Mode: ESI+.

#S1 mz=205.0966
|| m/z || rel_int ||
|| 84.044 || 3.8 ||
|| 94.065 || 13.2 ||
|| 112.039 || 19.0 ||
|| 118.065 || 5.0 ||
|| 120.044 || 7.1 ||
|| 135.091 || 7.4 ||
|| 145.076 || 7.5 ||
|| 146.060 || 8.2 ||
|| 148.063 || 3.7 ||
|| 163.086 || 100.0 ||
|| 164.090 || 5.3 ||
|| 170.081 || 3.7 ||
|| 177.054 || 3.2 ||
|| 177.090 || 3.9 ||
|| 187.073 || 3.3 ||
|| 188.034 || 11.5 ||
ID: Ion formula C11H13N2O2+; adduct and structure open. RT = 0.7 min.
Fragment ions: 94.065: C6H8N+; 112.039: C5H6NO2+ (C6H7N lost); 118.065: C8H8N+ (C3H5NO2 lost); 120.044: C7H6NO+ (C4H7NO lost); 135.091: C8H11N2+ (C3H2O2 lost); 145.076: C9H9N2+ (C2H4O2 lost); 146.060: C9H8NO+ (C2H5NO lost); 163.086: C9H11N2O+ (C2H2O lost)

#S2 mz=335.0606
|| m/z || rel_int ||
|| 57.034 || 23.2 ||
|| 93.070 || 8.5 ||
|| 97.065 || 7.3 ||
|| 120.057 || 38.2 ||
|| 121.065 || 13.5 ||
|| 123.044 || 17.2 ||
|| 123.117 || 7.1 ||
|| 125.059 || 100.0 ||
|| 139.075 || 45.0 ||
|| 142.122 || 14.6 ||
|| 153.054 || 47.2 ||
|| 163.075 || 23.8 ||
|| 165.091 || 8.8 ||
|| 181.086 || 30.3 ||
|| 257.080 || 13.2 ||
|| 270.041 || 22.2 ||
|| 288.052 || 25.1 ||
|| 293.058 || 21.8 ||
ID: Level 4: C16H15ClN2O2S | [M+H]+. RT = 3.1 min.
Fragment ions: 57.034: C3H5O+; 93.070: C7H9+; 97.065: C6H9O+; 121.065: C8H9O+; 123.044: C7H7O2+; 125.059: C7H9O2+; 139.075: C8H11O2+; 163.075: C10H11O2+; 165.091: C10H13O2+

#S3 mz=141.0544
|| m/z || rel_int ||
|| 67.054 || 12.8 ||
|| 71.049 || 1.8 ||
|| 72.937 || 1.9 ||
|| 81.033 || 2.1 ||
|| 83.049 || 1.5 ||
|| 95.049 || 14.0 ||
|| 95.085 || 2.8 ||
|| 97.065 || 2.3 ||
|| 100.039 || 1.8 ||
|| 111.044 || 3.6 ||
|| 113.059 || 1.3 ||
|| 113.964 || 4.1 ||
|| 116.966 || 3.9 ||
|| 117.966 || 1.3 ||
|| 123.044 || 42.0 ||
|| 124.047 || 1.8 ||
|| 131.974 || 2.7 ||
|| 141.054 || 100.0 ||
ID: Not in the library, but it fragments like 2,5-dihydroxybenzoic acid (O=C(O)c1cc(O)ccc1O) offset by -13.9793 = +H2 -O. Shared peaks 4, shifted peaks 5. Formula C7H8O3, [M+H]+. The formula is firmer than the structure. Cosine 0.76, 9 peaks. RT = 0.6 min.
Fragment ions: 67.054: C5H7+ (C2H2O3 lost); 81.033: C5H5O+ (C2H4O2 lost); 95.049: C6H7O+ (CH2O2 lost); 97.065: C6H9O+ (CO2 lost); 111.044: C6H7O2+ (CH2O lost); 113.059: C6H9O2+ (CO lost); 123.044: C7H7O2+ (H2O lost); 141.054: precursor

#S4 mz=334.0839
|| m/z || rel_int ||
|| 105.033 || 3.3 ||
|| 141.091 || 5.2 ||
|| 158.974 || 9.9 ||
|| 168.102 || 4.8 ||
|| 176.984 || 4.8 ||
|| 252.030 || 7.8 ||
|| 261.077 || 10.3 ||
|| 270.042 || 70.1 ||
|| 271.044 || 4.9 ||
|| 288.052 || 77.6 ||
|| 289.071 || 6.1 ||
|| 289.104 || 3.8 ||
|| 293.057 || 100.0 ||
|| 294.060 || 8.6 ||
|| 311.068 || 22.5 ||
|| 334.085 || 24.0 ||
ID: Unknown. RT = 4.0 min

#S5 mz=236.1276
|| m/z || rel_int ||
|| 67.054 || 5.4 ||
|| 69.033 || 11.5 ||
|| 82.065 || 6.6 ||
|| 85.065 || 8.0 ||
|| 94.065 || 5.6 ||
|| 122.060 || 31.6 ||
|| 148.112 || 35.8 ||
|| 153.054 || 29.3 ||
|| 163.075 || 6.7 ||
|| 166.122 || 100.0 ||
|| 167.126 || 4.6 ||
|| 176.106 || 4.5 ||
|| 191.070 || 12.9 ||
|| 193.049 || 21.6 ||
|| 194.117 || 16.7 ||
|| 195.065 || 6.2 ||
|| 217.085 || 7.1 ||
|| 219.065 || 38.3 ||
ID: Ion formula C13H18NO3+; adduct and structure open. RT = 3.9 min.
Fragment ions: 67.054: C5H7+; 69.033: C4H5O+; 82.065: C5H8N+; 85.065: C5H9O+; 94.065: C6H8N+; 122.060: C7H8NO+; 148.112: C10H14N+ (C3H4O3 lost); 153.054: C8H9O3+ (C5H9N lost); 163.075: C10H11O2+ (C3H7NO lost); 166.122: C10H16NO+ (C3H2O2 lost); 176.106: C11H14NO+ (C2H4O2 lost); 191.070: C11H11O3+ (C2H7N lost); 194.117: C11H16NO2+ (C2H2O lost)

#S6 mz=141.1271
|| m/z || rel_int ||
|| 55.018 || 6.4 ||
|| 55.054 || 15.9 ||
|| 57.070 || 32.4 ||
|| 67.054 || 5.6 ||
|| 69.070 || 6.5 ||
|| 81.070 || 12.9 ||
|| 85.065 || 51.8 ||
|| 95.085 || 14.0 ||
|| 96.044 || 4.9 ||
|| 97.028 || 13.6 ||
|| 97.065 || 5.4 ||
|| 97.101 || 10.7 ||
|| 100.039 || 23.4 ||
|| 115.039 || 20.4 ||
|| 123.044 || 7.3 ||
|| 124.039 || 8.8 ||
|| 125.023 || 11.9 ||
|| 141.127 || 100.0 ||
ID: Ion formula C9H17O+; adduct and structure open. RT = 4.0 min.
Fragment ions: 55.018: C3H3O+ (C6H14 lost); 55.054: C4H7+ (C5H10O lost); 57.070: C4H9+ (C5H8O lost); 67.054: C5H7+ (C4H10O lost); 69.070: C5H9+ (C4H8O lost); 81.070: C6H9+ (C3H8O lost); 85.065: C5H9O+ (C4H8 lost); 95.085: C7H11+ (C2H6O lost); 97.065: C6H9O+ (C3H8 lost); 97.101: C7H13+ (C2H4O lost); 141.127: precursor

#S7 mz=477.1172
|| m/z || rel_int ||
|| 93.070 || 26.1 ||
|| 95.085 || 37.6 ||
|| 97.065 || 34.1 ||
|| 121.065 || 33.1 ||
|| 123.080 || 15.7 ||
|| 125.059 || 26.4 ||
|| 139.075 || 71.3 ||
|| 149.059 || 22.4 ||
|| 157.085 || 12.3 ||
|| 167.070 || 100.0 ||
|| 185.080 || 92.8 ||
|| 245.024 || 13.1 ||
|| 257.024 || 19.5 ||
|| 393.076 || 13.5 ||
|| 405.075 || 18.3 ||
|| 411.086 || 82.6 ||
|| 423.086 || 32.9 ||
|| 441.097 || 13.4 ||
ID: Level 4: C26H21O9+. RT = 3.1 min.
Fragment ions: 93.070: C7H9+; 95.085: C7H11+; 97.065: C6H9O+; 121.065: C8H9O+; 123.080: C8H11O+; 125.059: C7H9O2+; 139.075: C8H11O2+; 149.059: C9H9O2+; 167.070: C9H11O3+; 393.076: C25H13O5+ (CH8O4 lost); 411.086: C25H15O6+ (CH6O3 lost); 423.086: C26H15O6+ (3 H2O lost); 441.097: C26H17O7+ (2 H2O lost)

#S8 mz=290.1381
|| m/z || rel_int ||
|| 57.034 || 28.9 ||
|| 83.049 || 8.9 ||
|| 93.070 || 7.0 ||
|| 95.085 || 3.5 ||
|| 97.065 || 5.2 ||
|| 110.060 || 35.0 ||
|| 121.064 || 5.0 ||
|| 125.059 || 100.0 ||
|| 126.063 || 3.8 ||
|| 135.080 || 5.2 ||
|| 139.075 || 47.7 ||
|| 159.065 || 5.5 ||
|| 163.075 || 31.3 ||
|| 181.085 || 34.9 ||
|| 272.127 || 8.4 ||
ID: Likely formula C16H19NO4 ([M+H]+, ion C16H20NO4+). RT = 3.8 min.
Fragment ions: 57.034: C3H5O+; 83.049: C5H7O+; 93.070: C7H9+; 97.065: C6H9O+; 110.060: C6H8NO+; 121.064: C8H9O+; 125.059: C7H9O2+; 135.080: C9H11O+; 139.075: C8H11O2+; 159.065: C7H11O4+; 163.075: C10H11O2+; 181.085: C10H13O3+; 272.127: C16H18NO3+ (H2O lost)

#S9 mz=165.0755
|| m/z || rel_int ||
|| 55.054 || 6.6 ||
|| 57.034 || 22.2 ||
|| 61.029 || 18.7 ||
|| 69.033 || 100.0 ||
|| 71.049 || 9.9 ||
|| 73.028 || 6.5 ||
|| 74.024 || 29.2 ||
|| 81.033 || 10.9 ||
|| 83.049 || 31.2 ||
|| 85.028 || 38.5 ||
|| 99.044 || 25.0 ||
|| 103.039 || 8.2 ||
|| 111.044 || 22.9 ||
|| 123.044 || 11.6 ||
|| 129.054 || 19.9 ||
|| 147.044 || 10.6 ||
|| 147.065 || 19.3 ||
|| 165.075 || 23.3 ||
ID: Ion formula C6H13O5+; adduct and structure open. RT = 0.3 min.
Fragment ions: 55.054: C4H7+; 57.034: C3H5O+; 61.029: C2H5O2+; 69.033: C4H5O+ (C2H8O4 lost); 71.049: C4H7O+ (C2H6O4 lost); 73.028: C3H5O2+ (C3H8O3 lost); 81.033: C5H5O+ (CH8O4 lost); 83.049: C5H7O+ (CH6O4 lost); 85.028: C4H5O2+ (C2H8O3 lost); 99.044: C5H7O2+ (CH6O3 lost); 103.039: C4H7O3+ (C2H6O2 lost); 111.044: C6H7O2+ (3 H2O lost); 129.054: C6H9O3+ (2 H2O lost); 147.065: C6H11O4+ (H2O lost); 165.075: precursor

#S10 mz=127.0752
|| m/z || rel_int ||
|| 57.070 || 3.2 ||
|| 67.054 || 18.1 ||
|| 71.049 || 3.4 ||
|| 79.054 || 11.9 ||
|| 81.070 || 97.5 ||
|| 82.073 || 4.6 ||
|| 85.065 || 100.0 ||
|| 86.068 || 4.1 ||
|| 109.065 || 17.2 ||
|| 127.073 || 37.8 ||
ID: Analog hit: Benzyl alcohol | OCc1ccccc1 | [M+H]+ | delta +18.0106 | +H2O. 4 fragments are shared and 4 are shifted. That gives C7H11O2+. Reads as water added: a hydrated form, or a less dehydrated ion of the same compound. The formula is firmer than the structure. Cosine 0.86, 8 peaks. RT = 3.9 min.
Fragment ions: 67.054: C5H7+ (C2H4O2 lost); 71.049: C4H7O+ (C3H4O lost); 79.054: C6H7+ (CH4O2 lost); 81.070: C6H9+ (CH2O2 lost); 85.065: C5H9O+ (C2H2O lost); 109.065: C7H9O+ (H2O lost)

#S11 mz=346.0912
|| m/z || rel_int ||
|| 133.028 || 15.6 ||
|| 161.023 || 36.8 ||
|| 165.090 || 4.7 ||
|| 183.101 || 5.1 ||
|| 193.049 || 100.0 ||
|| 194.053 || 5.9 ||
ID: Ion formula C17H16NO7+; adduct and structure open. RT = 3.6 min.
Fragment ions: 133.028: C8H5O2+; 161.023: C9H5O3+; 193.049: C10H9O4+

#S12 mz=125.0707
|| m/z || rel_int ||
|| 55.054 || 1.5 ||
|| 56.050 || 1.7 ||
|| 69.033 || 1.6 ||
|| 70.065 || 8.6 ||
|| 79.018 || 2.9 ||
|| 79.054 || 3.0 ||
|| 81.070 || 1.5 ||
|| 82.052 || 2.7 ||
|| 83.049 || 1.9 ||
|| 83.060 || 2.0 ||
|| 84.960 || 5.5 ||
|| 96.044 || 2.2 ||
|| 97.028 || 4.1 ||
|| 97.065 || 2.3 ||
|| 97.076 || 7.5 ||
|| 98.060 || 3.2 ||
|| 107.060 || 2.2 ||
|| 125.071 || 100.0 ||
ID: Ion formula C6H9N2O+; adduct and structure open. RT = 0.5 min.
Fragment ions: 55.054: C4H7+ (C2H2N2O lost); 56.050: C3H6N+ (C3H3NO lost); 69.033: C4H5O+ (C2H4N2 lost); 70.065: C4H8N+ (C2HNO lost); 79.018: C5H3O+ (CH6N2 lost); 83.049: C5H7O+ (CH2N2 lost); 83.060: C4H7N2+ (C2H2O lost); 96.044: C5H6NO+ (CH3N lost); 97.076: C5H9N2+ (CO lost); 98.060: C5H8NO+ (HCN lost); 107.060: C6H7N2+ (H2O lost); 125.071: precursor
Possible structures for C6H8N2O [M+H]+ (probability): pyrrolidine-2-carbonyl cyanide, N#CC(=O)C1CCCN1, p=7%; 6,7-dihydro-5H-pyrrolo[1,2-c]imidazol-1-ol, Oc1ncn2c1CCC2, p=3%; other, p=90%

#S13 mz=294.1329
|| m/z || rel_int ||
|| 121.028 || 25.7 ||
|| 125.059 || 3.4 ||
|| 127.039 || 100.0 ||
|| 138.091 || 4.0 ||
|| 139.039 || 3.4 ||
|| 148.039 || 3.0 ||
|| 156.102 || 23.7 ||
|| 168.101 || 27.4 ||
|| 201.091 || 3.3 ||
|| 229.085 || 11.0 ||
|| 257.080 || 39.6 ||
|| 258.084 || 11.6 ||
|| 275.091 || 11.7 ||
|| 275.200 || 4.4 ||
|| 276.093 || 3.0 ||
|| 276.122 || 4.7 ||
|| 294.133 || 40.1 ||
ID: Likely formula C15H19NO5 ([M+H]+, ion C15H20NO5+). RT = 4.2 min.
Fragment ions: 121.028: C7H5O2+; 127.039: C6H7O3+; 156.102: C8H14NO2+; 168.101: C9H14NO2+; 229.085: C14H13O3+ (CH7NO2 lost); 276.122: C15H18NO4+ (H2O lost); 294.133: precursor

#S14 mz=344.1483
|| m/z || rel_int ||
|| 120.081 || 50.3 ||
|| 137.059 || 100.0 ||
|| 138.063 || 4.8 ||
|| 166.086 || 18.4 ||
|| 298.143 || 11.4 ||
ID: Ion formula C19H22NO5+; adduct and structure open. Likely class: Carboxylic acids and derivatives. RT = 4.0 min.
Fragment ions: 120.081: C8H10N+; 137.059: C8H9O2+; 166.086: C9H12NO2+; 298.143: C18H20NO3+ (CH2O2 lost)

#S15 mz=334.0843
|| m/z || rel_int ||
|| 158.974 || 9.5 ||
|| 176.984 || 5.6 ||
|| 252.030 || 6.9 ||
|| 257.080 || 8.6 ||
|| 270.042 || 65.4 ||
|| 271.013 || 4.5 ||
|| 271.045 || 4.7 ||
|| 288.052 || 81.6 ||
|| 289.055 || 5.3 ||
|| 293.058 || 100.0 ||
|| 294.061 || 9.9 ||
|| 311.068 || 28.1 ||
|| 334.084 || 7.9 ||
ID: No annotation. RT = 0.7 min

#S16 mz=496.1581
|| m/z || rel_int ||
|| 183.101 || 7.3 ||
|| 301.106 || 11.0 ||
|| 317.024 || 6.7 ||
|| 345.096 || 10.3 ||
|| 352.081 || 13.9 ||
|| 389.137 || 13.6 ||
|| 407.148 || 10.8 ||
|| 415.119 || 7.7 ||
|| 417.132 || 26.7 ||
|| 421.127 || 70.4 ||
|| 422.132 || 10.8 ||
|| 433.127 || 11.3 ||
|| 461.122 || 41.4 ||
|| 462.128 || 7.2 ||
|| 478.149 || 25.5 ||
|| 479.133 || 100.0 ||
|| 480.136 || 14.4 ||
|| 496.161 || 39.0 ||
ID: Ion formula C26H26NO9+; adduct and structure open. RT = 3.6 min.
Fragment ions: 183.101: C10H15O3+; 301.106: C17H17O5+; 345.096: C18H17O7+; 352.081: C19H14NO6+; 389.137: C24H21O5+; 407.148: C24H23O6+ (C2H3NO3 lost); 417.132: C25H21O6+ (CH5NO3 lost); 421.127: C24H21O7+ (C2H5NO2 lost); 433.127: C25H21O7+ (CH5NO2 lost); 461.122: C26H21O8+ (H2O + NH3 lost); 478.149: C26H24NO8+ (H2O lost); 479.133: C26H23O9+ (NH3 lost); 496.161: precursor

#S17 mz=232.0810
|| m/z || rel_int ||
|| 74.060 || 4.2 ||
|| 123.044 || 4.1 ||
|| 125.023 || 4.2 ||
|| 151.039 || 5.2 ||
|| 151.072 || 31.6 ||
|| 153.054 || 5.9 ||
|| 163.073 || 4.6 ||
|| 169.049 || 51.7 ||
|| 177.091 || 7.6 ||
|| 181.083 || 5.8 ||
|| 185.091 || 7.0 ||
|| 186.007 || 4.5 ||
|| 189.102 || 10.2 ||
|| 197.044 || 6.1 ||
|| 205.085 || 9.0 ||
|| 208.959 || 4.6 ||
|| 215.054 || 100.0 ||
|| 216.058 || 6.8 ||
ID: Likely formula C9H10O6 ([M+NH4]+, ion C9H14NO6+). RT = 0.5 min.
Fragment ions: 123.044: C7H7O2+; 125.023: C6H5O3+; 151.039: C8H7O3+ (CH7NO3 lost); 153.054: C8H9O3+ (CH5NO3 lost); 169.049: C8H9O4+ (CH5NO2 lost); 197.044: C9H9O5+ (H2O + NH3 lost); 215.054: C9H11O6+ (NH3 lost)

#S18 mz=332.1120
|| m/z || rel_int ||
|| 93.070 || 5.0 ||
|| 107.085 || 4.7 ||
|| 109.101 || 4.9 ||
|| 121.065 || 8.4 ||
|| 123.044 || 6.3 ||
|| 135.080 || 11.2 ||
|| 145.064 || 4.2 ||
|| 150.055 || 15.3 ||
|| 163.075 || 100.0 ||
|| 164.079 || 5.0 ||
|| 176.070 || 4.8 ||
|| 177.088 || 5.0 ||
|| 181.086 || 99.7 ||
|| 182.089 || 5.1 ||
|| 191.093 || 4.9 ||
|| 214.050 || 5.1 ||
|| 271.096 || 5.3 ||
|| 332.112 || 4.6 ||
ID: Ion formula probably C17H18NO6+. RT = 3.8 min.
Fragment ions: 93.070: C7H9+; 107.085: C8H11+; 109.101: C8H13+; 121.065: C8H9O+; 123.044: C7H7O2+; 135.080: C9H11O+; 145.064: C10H9O+; 150.055: C8H8NO2+; 163.075: C10H11O2+; 176.070: C10H10NO2+; 181.086: C10H13O3+; 214.050: C12H8NO3+; 271.096: C16H15O4+ (CH3NO2 lost); 332.112: precursor

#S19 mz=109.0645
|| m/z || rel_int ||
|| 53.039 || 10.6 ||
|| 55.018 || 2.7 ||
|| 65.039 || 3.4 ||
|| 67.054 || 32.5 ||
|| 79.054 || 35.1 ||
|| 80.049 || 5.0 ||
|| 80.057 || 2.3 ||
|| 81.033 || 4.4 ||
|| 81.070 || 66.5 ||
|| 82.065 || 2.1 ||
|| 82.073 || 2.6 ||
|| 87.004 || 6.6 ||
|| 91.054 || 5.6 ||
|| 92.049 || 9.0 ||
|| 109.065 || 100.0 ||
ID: Ion formula C7H9O+; adduct and structure open. RT = 2.8 min.
Fragment ions: 53.039: C4H5+ (C3H4O lost); 55.018: C3H3O+ (C4H6 lost); 65.039: C5H5+ (C2H4O lost); 67.054: C5H7+ (C2H2O lost); 79.054: C6H7+ (CH2O lost); 81.033: C5H5O+ (C2H4 lost); 81.070: C6H9+ (CO lost); 91.054: C7H7+ (H2O lost); 109.065: precursor

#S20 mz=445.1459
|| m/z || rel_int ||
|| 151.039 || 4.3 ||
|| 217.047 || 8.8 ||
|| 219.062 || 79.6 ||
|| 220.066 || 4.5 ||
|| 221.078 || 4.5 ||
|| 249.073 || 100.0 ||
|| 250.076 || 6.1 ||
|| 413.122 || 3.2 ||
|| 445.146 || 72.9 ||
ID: Likely formula C21H26O9 ([M+Na]+, ion C21H26NaO9+). RT = 3.9 min.
Fragment ions: 151.039: C8H7O3+; 217.047: C10H10NaO4+; 219.062: C10H12NaO4+; 221.078: C10H14NaO4+; 249.073: C11H14NaO5+; 445.146: precursor

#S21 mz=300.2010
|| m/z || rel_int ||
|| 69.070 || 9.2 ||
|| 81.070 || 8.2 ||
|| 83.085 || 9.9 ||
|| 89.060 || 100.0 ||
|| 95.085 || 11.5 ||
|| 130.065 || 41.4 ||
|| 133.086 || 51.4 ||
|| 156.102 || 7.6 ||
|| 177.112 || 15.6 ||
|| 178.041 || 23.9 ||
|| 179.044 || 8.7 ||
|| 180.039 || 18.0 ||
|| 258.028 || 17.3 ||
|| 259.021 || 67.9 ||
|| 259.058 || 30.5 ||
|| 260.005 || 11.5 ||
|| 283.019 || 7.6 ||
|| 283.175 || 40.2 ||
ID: Ion formula C12H30NO7+; adduct and structure open. RT = 1.5 min.
Fragment ions: 69.070: C5H9+; 81.070: C6H9+; 83.085: C6H11+; 89.060: C4H9O2+; 95.085: C7H11+; 133.086: C6H13O3+; 156.102: C8H14NO2+; 283.175: C12H27O7+ (NH3 lost)

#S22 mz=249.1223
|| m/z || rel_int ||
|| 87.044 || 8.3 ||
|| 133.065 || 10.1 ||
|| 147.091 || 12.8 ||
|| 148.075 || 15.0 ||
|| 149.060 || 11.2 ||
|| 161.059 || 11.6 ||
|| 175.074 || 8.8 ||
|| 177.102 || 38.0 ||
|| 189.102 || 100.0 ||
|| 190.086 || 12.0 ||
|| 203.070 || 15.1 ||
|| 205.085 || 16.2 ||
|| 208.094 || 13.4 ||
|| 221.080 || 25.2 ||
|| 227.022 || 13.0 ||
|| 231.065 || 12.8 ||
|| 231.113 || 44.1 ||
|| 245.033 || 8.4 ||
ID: Likely formula C13H16N2O3 ([M+H]+, ion C13H17N2O3+). RT = 0.5 min.
Fragment ions: 87.044: C4H7O2+; 133.065: C9H9O+; 147.091: C9H11N2+; 148.075: C9H10NO+; 149.060: C9H9O2+; 161.059: C10H9O2+ (C3H8N2O lost); 175.074: C11H11O2+ (C2H6N2O lost); 177.102: C10H13N2O+ (C3H4O2 lost); 189.102: C11H13N2O+ (C2H4O2 lost); 190.086: C11H12NO2+ (C2H5NO lost); 203.070: C12H11O3+ (CH6N2 lost); 205.085: C12H13O3+ (CH4N2 lost); 231.113: C13H15N2O2+ (H2O lost)

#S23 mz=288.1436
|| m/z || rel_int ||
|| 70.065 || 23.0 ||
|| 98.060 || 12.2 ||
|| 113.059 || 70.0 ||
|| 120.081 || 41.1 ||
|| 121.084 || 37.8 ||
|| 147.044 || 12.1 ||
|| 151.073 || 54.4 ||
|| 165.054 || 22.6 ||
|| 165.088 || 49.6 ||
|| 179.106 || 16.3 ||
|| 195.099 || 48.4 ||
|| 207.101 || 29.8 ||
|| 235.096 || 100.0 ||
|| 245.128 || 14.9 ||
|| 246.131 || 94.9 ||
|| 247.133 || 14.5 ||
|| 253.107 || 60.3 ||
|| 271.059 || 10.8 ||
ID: Ion formula C13H22NO6+; adduct and structure open. RT = 3.1 min.
Fragment ions: 113.059: C6H9O2+; 147.044: C9H7O2+; 179.106: C11H15O2+; 207.101: C12H15O3+ (CH7NO3 lost); 235.096: C13H15O4+ (2 H2O + NH3 lost); 253.107: C13H17O5+ (H2O + NH3 lost)

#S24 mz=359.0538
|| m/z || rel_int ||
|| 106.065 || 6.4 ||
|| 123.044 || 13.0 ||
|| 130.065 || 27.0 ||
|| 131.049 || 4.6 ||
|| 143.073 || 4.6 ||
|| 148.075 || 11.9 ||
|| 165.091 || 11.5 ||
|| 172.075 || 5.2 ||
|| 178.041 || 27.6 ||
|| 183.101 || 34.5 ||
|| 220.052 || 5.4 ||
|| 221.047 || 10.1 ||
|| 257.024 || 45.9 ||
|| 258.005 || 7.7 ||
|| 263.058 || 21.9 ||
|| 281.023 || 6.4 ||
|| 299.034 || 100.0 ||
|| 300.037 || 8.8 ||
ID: Likely formula C15H16Cl2N2O4 ([M+H]+, ion C15H17Cl2N2O4+). RT = 3.3 min.
Fragment ions: 106.065: C7H8N+; 123.044: C7H7O2+; 130.065: C9H8N+; 131.049: C9H7O+; 148.075: C9H10NO+; 165.091: C10H13O2+; 172.075: C11H10NO+; 178.041: C10H9ClN+; 183.101: C10H15O3+; 220.052: C12H11ClNO+; 221.047: C11H10ClN2O+; 257.024: C11H11Cl2N2O+; 263.058: C13H12ClN2O2+ (C2H5ClO2 lost); 281.023: C13H11Cl2N2O+ (C2H6O3 lost); 299.034: C13H13Cl2N2O2+ (C2H4O2 lost)

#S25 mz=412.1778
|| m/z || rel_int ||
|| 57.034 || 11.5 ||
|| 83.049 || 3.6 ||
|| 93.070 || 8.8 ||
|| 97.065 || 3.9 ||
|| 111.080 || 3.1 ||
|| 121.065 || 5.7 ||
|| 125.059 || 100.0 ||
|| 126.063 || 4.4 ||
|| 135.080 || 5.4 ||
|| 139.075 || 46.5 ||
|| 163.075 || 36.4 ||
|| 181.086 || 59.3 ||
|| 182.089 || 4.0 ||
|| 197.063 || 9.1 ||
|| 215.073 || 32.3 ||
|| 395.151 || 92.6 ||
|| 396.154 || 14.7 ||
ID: Likely formula C20H26O6S ([M+NH4]+, ion C20H30NO6S+). RT = 3.7 min.
Fragment ions: 57.034: C3H5O+; 93.070: C7H9+; 121.065: C8H9O+; 125.059: C7H9O2+; 135.080: C9H11O+; 139.075: C8H11O2+; 163.075: C10H11O2+; 181.086: C10H13O3+; 197.063: C10H13O2S+; 215.073: C10H15O3S+; 395.151: C20H27O6S+ (NH3 lost)

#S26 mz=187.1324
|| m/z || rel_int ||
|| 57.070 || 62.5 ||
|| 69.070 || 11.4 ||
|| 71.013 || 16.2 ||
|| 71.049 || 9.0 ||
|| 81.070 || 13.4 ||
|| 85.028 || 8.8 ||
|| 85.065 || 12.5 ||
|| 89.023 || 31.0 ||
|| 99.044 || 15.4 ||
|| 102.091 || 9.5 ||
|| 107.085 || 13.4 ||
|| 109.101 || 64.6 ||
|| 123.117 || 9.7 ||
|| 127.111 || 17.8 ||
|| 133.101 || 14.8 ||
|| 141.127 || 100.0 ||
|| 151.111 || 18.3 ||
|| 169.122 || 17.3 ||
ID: Likely formula C10H18O3 ([M+H]+, ion C10H19O3+). RT = 3.8 min.
Fragment ions: 57.070: C4H9+; 69.070: C5H9+; 71.013: C3H3O2+; 71.049: C4H7O+; 81.070: C6H9+; 85.028: C4H5O2+; 85.065: C5H9O+; 89.023: C3H5O3+ (C7H14 lost); 99.044: C5H7O2+ (C5H12O lost); 107.085: C8H11+ (C2H8O3 lost); 109.101: C8H13+ (C2H6O3 lost); 123.117: C9H15+ (CH2O2 + H2O lost); 127.111: C8H15O+ (C2H4O2 lost); 133.101: C10H13+ (3 H2O lost); 141.127: C9H17O+ (CH2O2 lost); 151.111: C10H15O+ (2 H2O lost); 169.122: C10H17O2+ (H2O lost)

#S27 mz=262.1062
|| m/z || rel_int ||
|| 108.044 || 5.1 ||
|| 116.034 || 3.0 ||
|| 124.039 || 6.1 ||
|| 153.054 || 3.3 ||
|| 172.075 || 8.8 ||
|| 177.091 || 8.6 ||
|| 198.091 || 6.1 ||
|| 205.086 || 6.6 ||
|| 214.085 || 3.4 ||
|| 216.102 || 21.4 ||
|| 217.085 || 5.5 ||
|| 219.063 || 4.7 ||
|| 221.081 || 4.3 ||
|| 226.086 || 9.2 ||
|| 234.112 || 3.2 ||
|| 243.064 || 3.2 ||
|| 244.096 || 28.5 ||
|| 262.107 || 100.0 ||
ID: Likely formula C14H15NO4 ([M+H]+, ion C14H16NO4+). RT = 3.0 min.
Fragment ions: 108.044: C6H6NO+; 116.034: C4H6NO3+; 124.039: C6H6NO2+; 153.054: C8H9O3+; 172.075: C11H10NO+ (C3H6O3 lost); 177.091: C11H13O2+ (C3H3NO2 lost); 198.091: C13H12NO+ (CH2O2 + H2O lost); 205.086: C12H13O3+ (C2H3NO lost); 214.085: C13H12NO2+ (CH4O2 lost); 216.102: C13H14NO2+ (CH2O2 lost); 217.085: C13H13O3+ (CH3NO lost); 221.081: C12H13O4+ (C2H3N lost); 226.086: C14H12NO2+ (2 H2O lost); 234.112: C13H16NO3+ (CO lost); 244.096: C14H14NO3+ (H2O lost); 262.107: precursor

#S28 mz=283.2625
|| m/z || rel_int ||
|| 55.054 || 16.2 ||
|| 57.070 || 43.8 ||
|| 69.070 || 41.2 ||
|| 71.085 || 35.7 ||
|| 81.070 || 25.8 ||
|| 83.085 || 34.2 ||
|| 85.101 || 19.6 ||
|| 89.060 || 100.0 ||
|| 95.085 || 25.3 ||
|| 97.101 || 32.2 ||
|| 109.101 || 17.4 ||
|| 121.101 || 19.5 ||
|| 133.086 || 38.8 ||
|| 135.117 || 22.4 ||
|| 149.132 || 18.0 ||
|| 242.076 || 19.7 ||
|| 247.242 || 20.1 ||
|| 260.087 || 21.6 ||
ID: Likely formula C18H34O2 ([M+H]+, ion C18H35O2+). RT = 1.6 min.
Fragment ions: 55.054: C4H7+; 57.070: C4H9+; 69.070: C5H9+; 71.085: C5H11+; 81.070: C6H9+; 83.085: C6H11+; 85.101: C6H13+; 95.085: C7H11+; 97.101: C7H13+; 109.101: C8H13+; 121.101: C9H13+; 135.117: C10H15+; 149.132: C11H17+; 247.242: C18H31+ (2 H2O lost)

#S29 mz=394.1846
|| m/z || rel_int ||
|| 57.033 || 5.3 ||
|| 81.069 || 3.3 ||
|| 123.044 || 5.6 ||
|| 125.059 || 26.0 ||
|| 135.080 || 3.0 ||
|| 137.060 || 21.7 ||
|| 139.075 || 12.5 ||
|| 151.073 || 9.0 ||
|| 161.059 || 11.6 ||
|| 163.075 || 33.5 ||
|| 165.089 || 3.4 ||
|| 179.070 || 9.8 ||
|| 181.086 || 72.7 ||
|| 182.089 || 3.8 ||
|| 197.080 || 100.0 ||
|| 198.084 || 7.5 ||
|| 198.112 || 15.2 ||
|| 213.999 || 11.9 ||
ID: Likely formula C20H24O7 ([M+NH4]+, ion C20H28NO7+). RT = 4.1 min.
Fragment ions: 57.033: C3H5O+; 123.044: C7H7O2+; 125.059: C7H9O2+; 137.060: C8H9O2+; 139.075: C8H11O2+; 161.059: C10H9O2+; 163.075: C10H11O2+; 179.070: C10H11O3+; 181.086: C10H13O3+; 197.080: C10H13O4+; 198.112: C10H16NO3+; 213.999: C7H4NO7+

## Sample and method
Organism: Alternaria
MS platform: Q Exactive
Preparation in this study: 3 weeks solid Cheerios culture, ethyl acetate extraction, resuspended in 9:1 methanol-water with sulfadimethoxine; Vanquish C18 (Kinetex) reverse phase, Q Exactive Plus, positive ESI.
Extract: ethyl acetate
Material: fungal culture extract
Time: 3 weeks
Method: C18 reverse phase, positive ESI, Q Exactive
Study: Chemical and Genetic Fungal Diversity
MassIVE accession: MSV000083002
